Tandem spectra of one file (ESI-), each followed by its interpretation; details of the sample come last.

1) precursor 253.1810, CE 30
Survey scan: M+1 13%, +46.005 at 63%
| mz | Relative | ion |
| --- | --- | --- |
| 253.181 | 100 | precursor |
| 209.155 | 15 | C13H21O2- |
| 87.009 | 2 | C3H3O3- |
| 151.078 | 1 |  |
| 61.988 | 1 |  |
| 169.009 | 1 |  |
| 209.191 | 1 | C14H25O- |
| 97.067 | 1 | C6H9O- |
| 59.014 | 1 | C2H3O2- |
| 165.093 | 1 | C10H13O2- |
Assignment: Composition C15H25O3-; not identified further. (p = 1.00). It comes off at 142 s.

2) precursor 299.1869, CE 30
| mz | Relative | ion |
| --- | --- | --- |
| 253.181 | 100 | C15H25O3- |
| 87.009 | 26 | C3H3O3- |
| 299.186 | 21 | precursor |
| 59.014 | 20 | C2H3O2- |
| 57.034 | 14 | C3H5O- |
| 125.098 | 11 | C8H13O- |
| 281.212 | 5 |  |
| 61.988 | 5 |  |
| 184.951 | 5 |  |
| 187.942 | 4 |  |
Assignment: Composition C16H27O5-; not identified further. (p = 0.99). It comes off at 145 s.

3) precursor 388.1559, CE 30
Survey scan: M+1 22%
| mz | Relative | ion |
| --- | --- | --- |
| 388.156 | 100 | precursor |
| 164.036 | 84 | C8H6NO3- |
| 228.067 | 17 | C13H10NO3- |
| 256.098 | 6 | C15H14NO3- |
| 266.119 | 6 | C17H16NO2- |
| 240.067 | 4 | C14H10NO3- |
| 370.145 | 3 | C24H20NO3- |
| 160.041 | 3 |  |
| 268.098 | 2 |  |
| 165.039 | 2 |  |
Assignment: C24H22NO4-; most likely C24H23NO4 as [M-H]-. No structure assigned. (p = 0.83). It comes off at 150 s.

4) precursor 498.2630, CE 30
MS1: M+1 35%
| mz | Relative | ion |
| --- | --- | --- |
| 301.217 | 100 | C20H29O2- |
| 77.966 | 43 |  |
| 257.228 | 28 | C19H29- |
| 214.049 | 14 | C5H13NO6P- |
| 59.014 | 7 | C2H3O2- |
| 203.181 | 6 | C15H23- |
| 78.959 | 6 | O3P- |
| 61.988 | 5 |  |
| 196.039 | 5 | C5H11NO5P- |
| 441.767 | 4 |  |
Assignment: Level 3: LPE 20:5 | C25H42NO7P | [M-H]-. Double-bond position and branching are not determined. It comes off at 171 s.

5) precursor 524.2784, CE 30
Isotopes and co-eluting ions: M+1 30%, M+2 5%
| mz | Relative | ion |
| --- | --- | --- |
| 327.233 | 100 | C22H31O2- |
| 283.243 | 83 | C21H31- |
| 214.049 | 37 | C5H13NO6P- |
| 59.014 | 21 | C2H3O2- |
| 229.197 | 20 | C17H25- |
| 196.038 | 17 | C5H11NO5P- |
| 140.013 | 12 | C2H7NO4P- |
| 61.988 | 9 |  |
| 68.903 | 8 |  |
| 78.959 | 8 | O3P- |
Assignment: [M-H]- of LPE 22:6, C27H44NO7P (rule-based lipid annotation). The chain is known only by its carbons and double bonds. It comes off at 189 s.

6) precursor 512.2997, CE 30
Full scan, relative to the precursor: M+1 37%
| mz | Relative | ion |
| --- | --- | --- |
| 227.202 | 100 | C14H27O2- |
| 61.988 | 9 |  |
| 452.279 | 9 | C21H43NO7P- |
| 224.070 | 4 |  |
| 315.233 | 3 |  |
| 242.081 | 2 |  |
| 283.017 | 2 |  |
| 422.894 | 2 |  |
| 257.736 | 2 |  |
| 57.936 | 2 |  |
Assignment: Level 3: LPC 14:0 | C22H46NO7P | [M+HCOO]-. Branching and the place of the chain on the backbone are not determined. It comes off at 190 s.

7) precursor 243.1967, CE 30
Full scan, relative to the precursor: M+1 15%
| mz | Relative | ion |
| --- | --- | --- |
| 59.014 | 100 | C2H3O2- |
| 243.197 | 19 | precursor |
| 174.957 | 6 |  |
| 146.962 | 4 |  |
| 99.046 | 2 |  |
| 87.009 | 1 |  |
| 57.034 | 1 |  |
| 225.150 | 1 |  |
Assignment: Composition C14H27O3-; not identified further. Likely class: Fatty Acyls. (p = 1.00). It comes off at 210 s.

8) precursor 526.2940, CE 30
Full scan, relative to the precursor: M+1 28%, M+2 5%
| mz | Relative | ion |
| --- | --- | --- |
| 329.249 | 100 | C22H33O2- |
| 285.259 | 10 | C21H33- |
| 214.049 | 6 | C5H13NO6P- |
| 330.253 | 4 |  |
| 196.039 | 3 |  |
| 78.959 | 3 |  |
| 140.013 | 3 |  |
| 59.014 | 2 |  |
| 231.212 | 2 |  |
| 61.988 | 2 |  |
Assignment: Lipid: LPE 22:5 (C27H46NO7P, [M-H]-). The chain is known only by its carbons and double bonds. It comes off at 212 s.

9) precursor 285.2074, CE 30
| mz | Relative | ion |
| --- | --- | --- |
| 211.207 | 100 | C14H27O- |
| 285.207 | 53 | precursor |
| 87.009 | 32 | C3H3O3- |
| 59.014 | 21 | C2H3O2- |
| 267.197 | 15 | C16H27O3- |
| 57.034 | 7 | C3H5O- |
| 183.914 | 7 |  |
| 78.959 | 7 |  |
| 74.025 | 6 |  |
| 127.041 | 5 |  |
Assignment: Composition C16H29O4-; not identified further. (p = 0.98). It comes off at 223 s.

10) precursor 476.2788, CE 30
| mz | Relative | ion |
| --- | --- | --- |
| 279.233 | 100 | C18H31O2- |
| 196.038 | 13 | C5H11NO5P- |
| 280.236 | 8 |  |
| 61.988 | 6 |  |
| 214.049 | 3 |  |
| 140.013 | 2 |  |
| 416.294 | 2 |  |
| 265.118 | 1 |  |
| 364.341 | 1 |  |
| 239.087 | 1 |  |
Assignment: [M-H]- of LPE 18:2, C23H44NO7P (rule-based lipid annotation). It comes off at 231 s.

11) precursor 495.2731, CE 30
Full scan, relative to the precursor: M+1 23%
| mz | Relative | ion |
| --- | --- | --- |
| 267.233 | 100 | C17H31O2- |
| 152.997 | 18 | C3H6O5P- |
| 495.273 | 14 | precursor |
| 68.996 | 9 |  |
| 61.988 | 8 |  |
| 227.033 | 6 | C6H12O7P- |
| 268.237 | 2 |  |
| 68.998 | 2 |  |
| 413.448 | 1 |  |
| 247.304 | 1 |  |
Assignment: Level 3: LPG 17:1 | C23H45O9P | [M-H]-. It comes off at 231 s.

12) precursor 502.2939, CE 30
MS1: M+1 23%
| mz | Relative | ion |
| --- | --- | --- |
| 305.249 | 100 | C20H33O2- |
| 306.252 | 5 |  |
| 214.049 | 2 |  |
| 61.988 | 2 |  |
| 112.987 | 2 |  |
| 140.013 | 2 |  |
| 118.014 | 1 |  |
| 196.221 | 1 |  |
| 263.123 | 1 |  |
| 360.771 | 1 |  |
Assignment: lysophosphatidylethanolamine; LPE 20:3; C25H46NO7P; [M-H]-. Double-bond position and branching are not determined. It comes off at 239 s.

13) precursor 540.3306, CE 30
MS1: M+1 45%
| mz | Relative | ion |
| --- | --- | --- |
| 255.233 | 100 | C16H31O2- |
| 69.029 | 29 |  |
| 61.988 | 14 |  |
| 69.031 | 6 |  |
| 159.860 | 4 |  |
| 235.793 | 3 |  |
| 96.058 | 3 |  |
| 355.391 | 3 |  |
| 51.938 | 3 |  |
| 207.907 | 3 |  |
Assignment: Composition C25H51NO9P-; not identified further. Likely class: Glycerophospholipids. (p = 0.92). It comes off at 255 s.

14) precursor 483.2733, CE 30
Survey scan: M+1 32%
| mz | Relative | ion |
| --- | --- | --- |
| 255.233 | 100 | C16H31O2- |
| 152.997 | 16 | C3H6O5P- |
| 483.272 | 11 | precursor |
| 227.033 | 7 | C6H12O7P- |
| 256.237 | 6 |  |
| 61.988 | 3 |  |
| 245.043 | 1 |  |
Assignment: Lipid: LPG 16:0 (C22H45O9P, [M-H]-). It comes off at 259 s.

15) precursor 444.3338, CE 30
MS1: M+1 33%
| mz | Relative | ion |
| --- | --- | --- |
| 255.233 | 100 | C16H31O2- |
| 61.988 | 45 |  |
| 112.987 | 27 |  |
| 349.874 | 25 |  |
| 266.310 | 24 |  |
| 72.042 | 19 |  |
Assignment: Composition C24H46NO6-; not identified further. (p = 0.95). It comes off at 260 s.

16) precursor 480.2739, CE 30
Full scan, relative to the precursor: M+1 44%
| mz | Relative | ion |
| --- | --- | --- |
| 255.233 | 100 | C16H31O2- |
| 152.997 | 11 | C3H6O5P- |
| 61.988 | 9 |  |
| 69.023 | 8 |  |
| 224.033 | 6 | C6H11NO6P- |
| 256.236 | 6 |  |
| 480.274 | 5 | precursor |
| 242.044 | 1 |  |
| 78.959 | 1 |  |
Assignment: C22H43NO8P-; most likely C22H44NO8P as [M-H]-. No structure assigned. (p = 0.97). It comes off at 260 s.
Possible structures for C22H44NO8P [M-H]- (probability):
CCCCCCCCCCCCCCCC(=O)OCC(O)COP(=O)(O)OCCNC=O (in silico), p=0.10
CCCCCCCCCCCCCCCC(=O)OCC(COP(=O)(O)OCCN)OC=O (in silico), p=0.07
none of these, p=0.83

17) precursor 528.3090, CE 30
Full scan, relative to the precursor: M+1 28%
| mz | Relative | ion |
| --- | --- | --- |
| 331.264 | 100 | C22H35O2- |
| 214.049 | 5 | C5H13NO6P- |
| 287.274 | 4 |  |
| 332.268 | 3 |  |
| 140.013 | 1 |  |
| 196.039 | 1 |  |
Assignment: LPE 22:4, C27H48NO7P, [M-H]-; lysophosphatidylethanolamine by its class-specific fragments. Double-bond position and branching are not determined. It comes off at 267 s.

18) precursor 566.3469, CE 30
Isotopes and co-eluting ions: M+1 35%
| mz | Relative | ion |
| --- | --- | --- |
| 281.249 | 100 | C18H33O2- |
| 61.988 | 4 |  |
| 242.080 | 1 |  |
| 506.326 | 1 |  |
| 78.959 | 1 |  |
Assignment: C27H53NO9P-; most likely C26H52NO7P as [M+HCOO]-. No structure assigned. Likely class: Glycerophospholipids. (p = 0.96). It comes off at 267 s.

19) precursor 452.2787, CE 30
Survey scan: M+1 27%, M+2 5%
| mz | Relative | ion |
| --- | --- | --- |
| 255.233 | 100 | C16H31O2- |
| 256.236 | 7 |  |
| 61.988 | 6 |  |
| 392.293 | 4 |  |
| 214.049 | 3 |  |
| 196.039 | 1 |  |
Assignment: [M-H]- of LPE 16:0, C21H44NO7P (rule-based lipid annotation). The spectrum gives chain length, not branching or attachment site. It comes off at 272 s.

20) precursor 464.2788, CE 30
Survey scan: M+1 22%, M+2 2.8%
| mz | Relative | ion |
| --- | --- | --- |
| 267.233 | 100 | C17H31O2- |
| 196.039 | 11 | C5H11NO5P- |
| 268.236 | 7 |  |
| 464.279 | 3 | precursor |
| 61.988 | 3 |  |
| 214.049 | 2 |  |
| 78.959 | 2 |  |
| 140.013 | 2 |  |
| 69.937 | 1 |  |
Assignment: Level 3: LPE 17:1 | C22H44NO7P | [M-H]-. It comes off at 276 s.

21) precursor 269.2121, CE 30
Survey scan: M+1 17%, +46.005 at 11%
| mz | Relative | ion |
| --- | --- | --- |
| 269.212 | 100 | precursor |
| 225.223 | 41 | C15H29O- |
| 251.202 | 8 | C16H27O2- |
| 132.980 | 5 |  |
| 71.050 | 4 | C4H7O- |
| 59.014 | 3 | C2H3O2- |
| 248.997 | 2 |  |
| 197.192 | 1 |  |
| 57.034 | 1 |  |
| 97.067 | 1 |  |
Assignment: C16H29O3-; most likely C16H30O3 as [M-H]-. No structure assigned. (p = 0.98). It comes off at 277 s.
Possible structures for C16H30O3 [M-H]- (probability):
4-keto palmitic acid, CCCCCCCCCCCCC(=O)CCC(=O)O, p=0.13
14-oxohexadecanoic acid, CCC(=O)CCCCCCCCCCCCC(=O)O, p=0.03
none of these, p=0.84

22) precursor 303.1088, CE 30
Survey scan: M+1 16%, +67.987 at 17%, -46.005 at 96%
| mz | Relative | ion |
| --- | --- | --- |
| 303.109 | 100 | precursor |
| 87.009 | 99 | C3H3O3- |
| 59.014 | 40 | C2H3O2- |
| 57.034 | 24 | C3H5O- |
| 257.103 | 20 | C12H17O6- |
| 239.093 | 17 | C12H15O5- |
| 61.988 | 16 |  |
| 99.046 | 16 | C5H7O2- |
| 262.995 | 16 |  |
| 241.108 | 16 | C12H17O5- |
Assignment: Composition C13H19O8-; not identified further. (p = 0.91). It comes off at 279 s.

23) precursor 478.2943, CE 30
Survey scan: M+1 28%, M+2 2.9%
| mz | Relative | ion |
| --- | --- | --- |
| 281.249 | 100 | C18H33O2- |
| 418.309 | 10 |  |
| 282.252 | 7 |  |
| 214.049 | 3 |  |
| 61.988 | 2 |  |
| 78.959 | 1 |  |
| 196.039 | 1 |  |
| 410.348 | 1 |  |
| 255.233 | 1 |  |
Assignment: [M-H]- of LPE 18:1, C23H46NO7P (rule-based lipid annotation). The chain is known only by its carbons and double bonds. It comes off at 297 s.

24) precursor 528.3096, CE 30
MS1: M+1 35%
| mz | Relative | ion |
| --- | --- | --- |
| 331.264 | 100 | C22H35O2- |
| 196.039 | 18 | C5H11NO5P- |
| 68.925 | 15 |  |
| 61.988 | 6 |  |
| 78.959 | 3 |  |
| 140.013 | 3 |  |
| 287.274 | 2 |  |
| 214.049 | 2 |  |
| 332.269 | 1 |  |
| 83.050 | 1 |  |
Assignment: lysophosphatidylethanolamine; LPE 22:4; C27H48NO7P; [M-H]-. It comes off at 300 s.

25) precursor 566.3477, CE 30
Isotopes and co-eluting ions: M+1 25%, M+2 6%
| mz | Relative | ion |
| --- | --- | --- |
| 281.249 | 100 | C18H33O2- |
| 224.070 | 11 | C7H15NO5P- |
| 506.325 | 11 | C25H49NO7P- |
| 68.944 | 3 |  |
| 68.946 | 3 |  |
| 61.988 | 3 |  |
| 242.080 | 2 |  |
Assignment: lysophosphatidylcholine; LPC 18:1; C26H52NO7P; [M+HCOO]-. It comes off at 302 s.

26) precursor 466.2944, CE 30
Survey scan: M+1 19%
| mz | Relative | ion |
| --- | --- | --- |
| 255.233 | 100 | C16H31O2- |
| 61.988 | 29 |  |
| 210.054 | 12 | C6H13NO5P- |
| 256.237 | 9 |  |
| 154.028 | 3 |  |
| 466.296 | 2 | precursor |
| 87.009 | 2 |  |
| 78.959 | 2 |  |
| 322.992 | 2 |  |
| 450.208 | 2 |  |
Assignment: Composition C22H45NO7P-; not identified further. Likely class: Glycerophospholipids. (p = 0.99). It comes off at 302 s.

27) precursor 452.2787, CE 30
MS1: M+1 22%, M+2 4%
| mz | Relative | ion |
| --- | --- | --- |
| 255.233 | 100 | C16H31O2- |
| 196.039 | 12 | C5H11NO5P- |
| 256.236 | 6 |  |
| 452.278 | 3 | precursor |
| 140.013 | 2 |  |
| 214.049 | 2 |  |
| 78.959 | 2 |  |
| 61.988 | 1 |  |
Assignment: [M-H]- of LPE 16:0, C21H44NO7P (rule-based lipid annotation). The spectrum gives chain length, not branching or attachment site. It comes off at 304 s.

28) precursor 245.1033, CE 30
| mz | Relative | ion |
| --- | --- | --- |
| 87.009 | 100 | C3H3O3- |
| 180.990 | 98 |  |
| 185.083 | 37 | C9H13O4- |
| 245.103 | 29 | precursor |
| 59.014 | 26 | C2H3O2- |
| 183.103 | 16 | C10H15O3- |
| 143.072 | 15 | C7H11O3- |
| 57.034 | 10 | C3H5O- |
| 129.057 | 8 | C6H9O3- |
| 204.990 | 8 |  |
Assignment: Composition C11H17O6-; not identified further. (p = 1.00). It comes off at 305 s.

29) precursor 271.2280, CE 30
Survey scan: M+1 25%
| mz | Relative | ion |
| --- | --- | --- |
| 59.014 | 100 | C2H3O2- |
| 271.228 | 28 | precursor |
| 87.009 | 6 | C3H3O3- |
| 186.999 | 4 |  |
| 57.034 | 3 |  |
| 183.103 | 3 |  |
| 253.181 | 2 |  |
| 69.922 | 2 |  |
| 227.129 | 1 |  |
| 97.067 | 1 |  |
Assignment: Composition C16H31O3-; not identified further. (p = 0.98). It comes off at 324 s.

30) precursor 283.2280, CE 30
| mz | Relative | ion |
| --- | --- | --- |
| 283.228 | 100 | precursor |
| 237.223 | 28 | C16H29O- |
| 57.034 | 11 | C3H5O- |
| 83.051 | 10 | C5H7O- |
| 265.181 | 9 |  |
| 61.988 | 8 |  |
| 99.046 | 7 | C5H7O2- |
| 59.014 | 6 | C2H3O2- |
| 239.165 | 3 | C14H23O3- |
| 239.202 | 3 | C15H27O2- |
Assignment: Composition C17H31O3-; not identified further. (p = 0.97). It comes off at 328 s.

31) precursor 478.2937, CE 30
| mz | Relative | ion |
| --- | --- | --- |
| 281.249 | 100 | C18H33O2- |
| 61.988 | 18 |  |
| 196.039 | 12 | C5H11NO5P- |
| 418.310 | 10 |  |
| 282.252 | 4 |  |
| 246.915 | 2 |  |
| 443.845 | 2 |  |
| 280.815 | 2 |  |
| 303.716 | 2 |  |
| 417.273 | 2 |  |
Assignment: Composition C23H45NO7P-; not identified further. Likely class: Glycerophospholipids. (p = 1.00). It comes off at 330 s.

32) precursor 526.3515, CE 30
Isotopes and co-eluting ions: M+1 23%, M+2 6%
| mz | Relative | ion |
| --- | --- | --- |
| 466.330 | 100 | C23H49NO6P- |
| 377.246 | 6 | C19H38O5P- |
| 61.988 | 5 |  |
| 168.044 | 3 |  |
| 466.365 | 2 |  |
| 78.959 | 2 |  |
| 214.902 | 1 |  |
| 280.772 | 1 |  |
| 348.875 | 1 |  |
| 243.886 | 1 |  |
Assignment: Composition C25H53NO8P-; not identified further. Likely class: Glycerophospholipids. (p = 0.99). It comes off at 343 s.

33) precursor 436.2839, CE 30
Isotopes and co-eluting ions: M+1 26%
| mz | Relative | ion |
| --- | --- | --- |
| 436.284 | 100 | precursor |
| 196.039 | 86 | C5H11NO5P- |
| 140.013 | 35 | C2H7NO4P- |
| 78.959 | 29 | O3P- |
| 239.238 | 26 | C16H31O- |
| 375.231 | 10 | C19H36O5P- |
| 61.988 | 9 |  |
| 197.042 | 1 |  |
| 152.997 | 1 |  |
| 376.234 | 1 |  |
Assignment: Composition C21H43NO6P-; not identified further. Likely class: Glycerophospholipids. (p = 1.00). It comes off at 348 s.

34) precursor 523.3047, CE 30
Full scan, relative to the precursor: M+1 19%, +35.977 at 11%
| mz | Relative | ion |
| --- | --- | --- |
| 295.264 | 100 | C19H35O2- |
| 80.966 | 29 |  |
| 152.997 | 19 | C3H6O5P- |
| 523.305 | 15 | precursor |
| 68.936 | 11 |  |
| 68.939 | 8 |  |
| 146.909 | 7 |  |
| 227.033 | 3 |  |
| 61.988 | 3 |  |
| 442.683 | 2 |  |
Assignment: Lipid: LPG 19:1 (C25H49O9P, [M-H]-). The chain is known only by its carbons and double bonds. It comes off at 355 s.

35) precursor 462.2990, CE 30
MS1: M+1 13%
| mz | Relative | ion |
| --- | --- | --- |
| 462.299 | 100 | precursor |
| 196.039 | 87 | C5H11NO5P- |
| 140.013 | 30 | C2H7NO4P- |
| 78.959 | 27 | O3P- |
| 61.988 | 24 |  |
| 265.254 | 19 | C18H33O- |
| 87.009 | 6 | C3H3O3- |
| 401.248 | 5 | C21H38O5P- |
| 112.987 | 4 |  |
| 228.737 | 4 |  |
Assignment: Composition C23H45NO6P-; not identified further. (p = 0.99). It comes off at 359 s.

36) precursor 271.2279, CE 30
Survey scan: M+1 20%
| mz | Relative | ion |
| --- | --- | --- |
| 271.228 | 100 | precursor |
| 225.223 | 30 | C15H29O- |
| 59.014 | 5 | C2H3O2- |
| 87.009 | 4 | C3H3O3- |
| 183.103 | 2 |  |
| 61.988 | 2 |  |
| 253.181 | 1 |  |
| 227.129 | 1 |  |
| 226.226 | 1 |  |
| 187.000 | 1 |  |
Assignment: Composition C16H31O3-; not identified further. Likely class: Fatty Acyls. (p = 1.00). It comes off at 368 s.

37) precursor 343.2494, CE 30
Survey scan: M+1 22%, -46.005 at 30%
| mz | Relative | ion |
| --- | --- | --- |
| 255.233 | 100 | C16H31O2- |
| 256.236 | 7 |  |
| 87.009 | 4 |  |
| 105.020 | 3 |  |
| 61.988 | 2 |  |
| 112.987 | 1 |  |
| 59.014 | 1 |  |
| 97.067 | 1 |  |
Assignment: Composition C19H35O5-; not identified further. (p = 1.00). It comes off at 375 s.

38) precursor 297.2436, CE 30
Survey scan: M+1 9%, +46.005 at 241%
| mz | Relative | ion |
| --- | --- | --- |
| 297.244 | 100 | precursor |
| 59.014 | 16 | C2H3O2- |
| 77.966 | 11 |  |
| 112.987 | 9 |  |
| 225.223 | 8 | C15H29O- |
| 251.238 | 6 | C17H31O- |
| 87.009 | 6 | C3H3O3- |
| 61.988 | 3 |  |
| 253.253 | 2 | C17H33O- |
| 57.034 | 2 | C3H5O- |
Assignment: Composition C18H33O3-; not identified further. (p = 0.96). It comes off at 382 s.

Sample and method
Source: Homo sapiens
Instrument: Thermo Q Exactive Orbitrap
Material: pancreatic cancer cells
Strain: MiaPaCa-2
Extract: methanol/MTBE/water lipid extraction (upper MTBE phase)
Run details: chromatography: Reversed phase; Cadenza CD-C18 HPLC column (3.0 μm) 2.0 mm i.d. x 150 mm length (Imtakt, CD025)
Study: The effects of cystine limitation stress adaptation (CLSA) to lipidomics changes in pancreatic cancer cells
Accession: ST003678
